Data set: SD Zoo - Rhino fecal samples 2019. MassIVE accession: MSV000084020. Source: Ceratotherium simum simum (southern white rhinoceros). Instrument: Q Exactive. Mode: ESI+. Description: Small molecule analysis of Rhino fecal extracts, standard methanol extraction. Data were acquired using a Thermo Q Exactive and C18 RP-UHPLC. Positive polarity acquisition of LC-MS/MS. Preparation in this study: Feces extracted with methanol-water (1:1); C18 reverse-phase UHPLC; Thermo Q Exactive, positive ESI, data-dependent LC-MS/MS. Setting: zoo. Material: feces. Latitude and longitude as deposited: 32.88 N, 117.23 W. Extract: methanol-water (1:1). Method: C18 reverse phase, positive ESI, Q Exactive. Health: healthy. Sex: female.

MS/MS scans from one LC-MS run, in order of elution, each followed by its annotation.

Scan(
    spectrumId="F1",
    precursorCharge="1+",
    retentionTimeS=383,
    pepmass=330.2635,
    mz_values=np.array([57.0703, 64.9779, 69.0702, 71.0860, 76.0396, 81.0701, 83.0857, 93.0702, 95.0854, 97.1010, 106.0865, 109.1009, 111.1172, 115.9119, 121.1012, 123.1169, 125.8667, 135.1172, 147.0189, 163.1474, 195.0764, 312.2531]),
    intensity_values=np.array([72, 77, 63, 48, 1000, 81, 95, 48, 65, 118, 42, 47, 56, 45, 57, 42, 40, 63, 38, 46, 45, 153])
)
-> Formula C18H35NO4, ion [M+H]+. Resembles 3-hydroxyhexadecanoyl glycine (CCCCCCCCCCCCCC(O)CC(=O)NCC(=O)O) but not peak for peak; possibly an isomer. The spectrum does not place double bonds or branches. Belongs to Organic acids and derivatives / Carboxylic acids and derivatives.
Fragment ions: 312.2531 = C18H34NO3+ loss of H2O | 163.1474 = C12H19+ | 135.1172 = C10H15+ | 123.1169 = C9H15+ | 121.1012 = C9H13+ | 111.1172 = C8H15+ | 109.1009 = C8H13+ | 97.1010 = C7H13+ | 95.0854 = C7H11+ | 93.0702 = C7H9+ | 83.0857 = C6H11+ | 81.0701 = C6H9+ | 76.0396 = C2H6NO2+ | 71.0860 = C5H11+ | 69.0702 = C5H9+ | 57.0703 = C4H9+

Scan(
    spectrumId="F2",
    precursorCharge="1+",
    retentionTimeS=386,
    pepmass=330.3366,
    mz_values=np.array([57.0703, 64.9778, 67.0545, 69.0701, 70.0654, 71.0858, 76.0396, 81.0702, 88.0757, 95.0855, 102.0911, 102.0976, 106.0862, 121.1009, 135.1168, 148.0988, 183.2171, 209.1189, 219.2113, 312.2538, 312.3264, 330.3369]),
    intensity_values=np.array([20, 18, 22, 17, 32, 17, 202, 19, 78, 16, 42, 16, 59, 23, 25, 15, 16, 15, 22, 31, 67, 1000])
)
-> The ion is C20H44NO2+.
Fragment ions: 330.3369 = C20H44NO2+ precursor | 312.3264 = C20H42NO+ loss of H2O | 135.1168 = C10H15+ | 121.1009 = C9H13+ | 95.0855 = C7H11+ | 81.0702 = C6H9+ | 71.0858 = C5H11+ | 69.0701 = C5H9+ | 67.0545 = C5H7+ | 57.0703 = C4H9+

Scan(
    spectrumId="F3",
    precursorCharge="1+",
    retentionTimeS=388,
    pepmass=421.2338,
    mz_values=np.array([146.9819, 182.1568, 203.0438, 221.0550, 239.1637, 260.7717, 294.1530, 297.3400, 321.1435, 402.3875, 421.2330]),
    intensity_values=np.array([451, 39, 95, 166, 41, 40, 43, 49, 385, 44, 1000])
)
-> Likely formula C18H39O7P ([M+Na]+, ion C18H39NaO7P+). Class: Organic phosphoric acids and derivatives.
Structure candidates for C18H39O7P [M+Na]+, most likely first: Tri(butoxyethyl)phosphate, CCCCOCCOP(=O)(OCCOCCCC)OCCOCCCC 0.17 | none of these 0.83
Fragment ions: 421.2330 = C18H39NaO7P+ precursor | 321.1435 = C12H27NaO6P+ | 221.0550 = C6H15NaO5P+ | 203.0438 = C6H13NaO4P+ | 146.9819 = C2H5NaO4P+

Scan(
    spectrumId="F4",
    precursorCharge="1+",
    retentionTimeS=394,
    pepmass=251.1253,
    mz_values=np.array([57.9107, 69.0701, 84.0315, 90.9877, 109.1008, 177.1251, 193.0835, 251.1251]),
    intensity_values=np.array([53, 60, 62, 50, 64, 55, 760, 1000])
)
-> The ion is C12H20NaO4+.
Fragment ions: 251.1251 = C12H20NaO4+ precursor | 193.0835 = C9H14NaO3+ loss of C3H6O | 177.1251 = C10H18NaO+ loss of C2H2O3 | 109.1008 = C8H13+ | 69.0701 = C5H9+

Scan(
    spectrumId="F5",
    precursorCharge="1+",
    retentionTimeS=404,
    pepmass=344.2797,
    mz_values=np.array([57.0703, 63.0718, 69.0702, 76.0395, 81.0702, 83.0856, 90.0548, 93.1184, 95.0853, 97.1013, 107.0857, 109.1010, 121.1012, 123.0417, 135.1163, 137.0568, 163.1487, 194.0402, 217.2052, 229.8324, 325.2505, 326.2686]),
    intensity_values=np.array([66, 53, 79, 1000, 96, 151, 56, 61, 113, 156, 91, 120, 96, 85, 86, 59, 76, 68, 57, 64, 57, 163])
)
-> The ion is C19H38NO4+. Class: Carboxylic acids and derivatives.
Fragment ions: 326.2686 = C19H36NO3+ loss of H2O | 163.1487 = C12H19+ | 135.1163 = C10H15+ | 121.1012 = C9H13+ | 109.1010 = C8H13+ | 107.0857 = C8H11+ | 97.1013 = C7H13+ | 95.0853 = C7H11+ | 90.0548 = C3H8NO2+ | 83.0856 = C6H11+ | 81.0702 = C6H9+ | 76.0395 = C2H6NO2+ | 69.0702 = C5H9+ | 57.0703 = C4H9+

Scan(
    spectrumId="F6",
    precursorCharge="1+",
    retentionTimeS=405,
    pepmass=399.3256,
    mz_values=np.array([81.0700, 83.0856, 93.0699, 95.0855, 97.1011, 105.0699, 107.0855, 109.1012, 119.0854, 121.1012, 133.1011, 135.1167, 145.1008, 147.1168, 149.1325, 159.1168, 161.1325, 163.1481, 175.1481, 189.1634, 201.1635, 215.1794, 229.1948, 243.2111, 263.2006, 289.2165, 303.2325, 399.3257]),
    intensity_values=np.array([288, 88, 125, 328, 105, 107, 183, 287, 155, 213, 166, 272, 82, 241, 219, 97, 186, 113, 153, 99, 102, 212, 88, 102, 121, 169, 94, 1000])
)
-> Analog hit: ChenoDeoxyCholic acid | CC(CCC(=O)O)C1CCC2C3C(O)CC4CC(O)CCC4(C)C3CCC12C | [M+H-2H2O]+ | delta +42.0470 | +C3H6. That gives C27H43O2+.
Fragment ions: 399.3257 = C27H43O2+ precursor | 303.2325 = C20H31O2+ loss of C7H12 | 289.2165 = C19H29O2+ | 263.2006 = C17H27O2+ | 243.2111 = C18H27+ | 229.1948 = C17H25+ | 215.1794 = C16H23+ | 201.1635 = C15H21+ | 189.1634 = C14H21+ | 175.1481 = C13H19+ | 163.1481 = C12H19+ | 161.1325 = C12H17+ | 159.1168 = C12H15+ | 149.1325 = C11H17+ | 147.1168 = C11H15+ | 145.1008 = C11H13+ | 135.1167 = C10H15+ | 133.1011 = C10H13+ | 121.1012 = C9H13+ | 119.0854 = C9H11+ | 109.1012 = C8H13+ | 107.0855 = C8H11+ | 105.0699 = C8H9+ | 97.1011 = C7H13+ | 95.0855 = C7H11+ | 93.0699 = C7H9+ | 83.0856 = C6H11+ | 81.0700 = C6H9+

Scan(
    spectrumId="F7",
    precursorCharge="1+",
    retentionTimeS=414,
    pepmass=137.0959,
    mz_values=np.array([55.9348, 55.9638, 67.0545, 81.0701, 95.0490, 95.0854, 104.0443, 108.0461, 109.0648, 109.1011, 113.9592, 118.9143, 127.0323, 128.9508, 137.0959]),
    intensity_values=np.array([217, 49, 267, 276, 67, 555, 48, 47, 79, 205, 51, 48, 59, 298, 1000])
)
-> The ion is C9H13O+.
Fragment ions: 137.0959 = C9H13O+ precursor | 109.1011 = C8H13+ loss of CO | 109.0648 = C7H9O+ loss of C2H4 | 95.0854 = C7H11+ loss of C2H2O | 95.0490 = C6H7O+ loss of C3H6 | 81.0701 = C6H9+ loss of C3H4O | 67.0545 = C5H7+ loss of C4H6O

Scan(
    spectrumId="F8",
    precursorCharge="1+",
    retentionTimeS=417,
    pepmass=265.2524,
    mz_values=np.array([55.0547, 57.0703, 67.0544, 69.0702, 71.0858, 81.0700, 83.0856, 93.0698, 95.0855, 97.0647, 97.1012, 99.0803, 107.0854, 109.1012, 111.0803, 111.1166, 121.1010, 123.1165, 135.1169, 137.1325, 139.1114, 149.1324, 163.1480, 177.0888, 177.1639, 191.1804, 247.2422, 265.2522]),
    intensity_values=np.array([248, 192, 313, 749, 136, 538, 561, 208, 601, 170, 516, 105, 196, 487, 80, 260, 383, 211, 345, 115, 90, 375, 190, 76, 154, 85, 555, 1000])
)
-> FA 18:1, C18H34O2, [M+H-H2O]+ (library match). Belongs to fatty acid.
Fragment ions: 265.2522 = C18H33O+ precursor | 247.2422 = C18H31+ loss of H2O | 191.1804 = C14H23+ loss of C4H10O | 177.1639 = C13H21+ loss of C5H12O | 163.1480 = C12H19+ | 149.1324 = C11H17+ | 139.1114 = C9H15O+ | 137.1325 = C10H17+ | 135.1169 = C10H15+ | 123.1165 = C9H15+ | 121.1010 = C9H13+ | 111.1166 = C8H15+ | 111.0803 = C7H11O+ | 109.1012 = C8H13+ | 107.0854 = C8H11+ | 99.0803 = C6H11O+ | 97.1012 = C7H13+ | 97.0647 = C6H9O+ | 95.0855 = C7H11+ | 93.0698 = C7H9+ | 83.0856 = C6H11+ | 81.0700 = C6H9+ | 71.0858 = C5H11+ | 69.0702 = C5H9+ | 67.0544 = C5H7+ | 57.0703 = C4H9+ | 55.0547 = C4H7+

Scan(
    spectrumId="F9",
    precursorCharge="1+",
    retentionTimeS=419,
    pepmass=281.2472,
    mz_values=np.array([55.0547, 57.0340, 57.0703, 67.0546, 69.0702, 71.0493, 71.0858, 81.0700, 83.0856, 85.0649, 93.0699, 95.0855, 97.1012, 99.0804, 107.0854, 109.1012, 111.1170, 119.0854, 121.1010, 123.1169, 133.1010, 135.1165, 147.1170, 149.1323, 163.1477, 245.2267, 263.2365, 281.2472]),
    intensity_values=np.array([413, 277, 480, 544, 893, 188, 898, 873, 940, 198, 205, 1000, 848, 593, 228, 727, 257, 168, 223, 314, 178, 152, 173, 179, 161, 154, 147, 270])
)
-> The ion is C18H33O2+. Class: Fatty Acyls.
Fragment ions: 281.2472 = C18H33O2+ precursor | 263.2365 = C18H31O+ loss of H2O | 245.2267 = C18H29+ loss of 2 H2O | 163.1477 = C12H19+ | 149.1323 = C11H17+ | 147.1170 = C11H15+ | 135.1165 = C10H15+ | 133.1010 = C10H13+ | 123.1169 = C9H15+ | 121.1010 = C9H13+ | 119.0854 = C9H11+ | 111.1170 = C8H15+ | 109.1012 = C8H13+ | 107.0854 = C8H11+ | 99.0804 = C6H11O+ | 97.1012 = C7H13+ | 95.0855 = C7H11+ | 93.0699 = C7H9+ | 85.0649 = C5H9O+ | 83.0856 = C6H11+ | 81.0700 = C6H9+ | 71.0858 = C5H11+ | 71.0493 = C4H7O+ | 69.0702 = C5H9+ | 67.0546 = C5H7+ | 57.0703 = C4H9+ | 57.0340 = C3H5O+ | 55.0547 = C4H7+

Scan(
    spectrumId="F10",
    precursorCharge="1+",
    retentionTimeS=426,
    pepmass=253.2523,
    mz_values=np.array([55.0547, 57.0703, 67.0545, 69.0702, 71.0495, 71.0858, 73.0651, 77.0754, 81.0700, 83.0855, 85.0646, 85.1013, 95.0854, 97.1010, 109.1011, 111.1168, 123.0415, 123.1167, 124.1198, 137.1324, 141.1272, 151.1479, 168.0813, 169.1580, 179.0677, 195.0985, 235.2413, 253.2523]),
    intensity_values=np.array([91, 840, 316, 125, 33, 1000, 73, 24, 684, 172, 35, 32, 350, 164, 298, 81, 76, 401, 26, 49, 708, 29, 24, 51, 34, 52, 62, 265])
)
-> The ion is C17H33O+. Class: Fatty Acyls.
Fragment ions: 253.2523 = C17H33O+ precursor | 235.2413 = C17H31+ loss of H2O | 169.1580 = C11H21O+ loss of C6H12 | 141.1272 = C9H17O+ | 137.1324 = C10H17+ | 123.1167 = C9H15+ | 111.1168 = C8H15+ | 109.1011 = C8H13+ | 97.1010 = C7H13+ | 95.0854 = C7H11+ | 83.0855 = C6H11+ | 81.0700 = C6H9+ | 73.0651 = C4H9O+ | 71.0858 = C5H11+ | 69.0702 = C5H9+ | 67.0545 = C5H7+ | 57.0703 = C4H9+ | 55.0547 = C4H7+

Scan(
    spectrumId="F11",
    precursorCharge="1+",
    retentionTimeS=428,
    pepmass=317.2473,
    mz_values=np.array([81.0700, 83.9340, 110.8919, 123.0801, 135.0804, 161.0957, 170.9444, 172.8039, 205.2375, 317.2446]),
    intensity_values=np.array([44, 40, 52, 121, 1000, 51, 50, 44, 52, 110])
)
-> The ion is C21H33O2+.
Structure candidates for C21H32O2 [M+H]+, most likely first: CC1=CCC(C)(O)C2(C)CCC3C(=C(C)C)C(=O)CC3(C)CC12 0.17 | CCC12CCC3C4=C(CCC3C1CCC2OC)CC(OC)=CC4 0.12 | C=CC1(C)CCC(C2=CCC(C(C)(C)O)OC2=C)CC1C(=C)C 0.05 | [5-ethyl-2,4-bis(2-methylbutan-2-yl)phenyl] prop-2-enoate, C=CC(=O)Oc1cc(CC)c(C(C)(C)CC)cc1C(C)(C)CC 0.05 | none of these 0.61
Fragment ions: 317.2446 = C21H33O2+ precursor | 161.0957 = C11H13O+ | 135.0804 = C9H11O+ | 123.0801 = C8H11O+ | 81.0700 = C6H9+

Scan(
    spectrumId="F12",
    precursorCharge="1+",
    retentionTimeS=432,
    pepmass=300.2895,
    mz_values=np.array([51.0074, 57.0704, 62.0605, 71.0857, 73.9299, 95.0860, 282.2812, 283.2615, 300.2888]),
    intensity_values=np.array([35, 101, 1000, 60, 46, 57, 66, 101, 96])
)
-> C18H37NO2, seen as [M+H]+. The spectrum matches Palmitoylethanolamide, CCCCCCCCCCCCCCCC(=O)NCCO (MSI level 2). Shorthand NAE 16:0. Chain isomers are possible. Compound class: Carboximidic acids and derivatives.
Fragment ions: 300.2888 = C18H38NO2+ precursor | 95.0860 = C7H11+ | 71.0857 = C5H11+ | 62.0605 = C2H8NO+ | 57.0704 = C4H9+
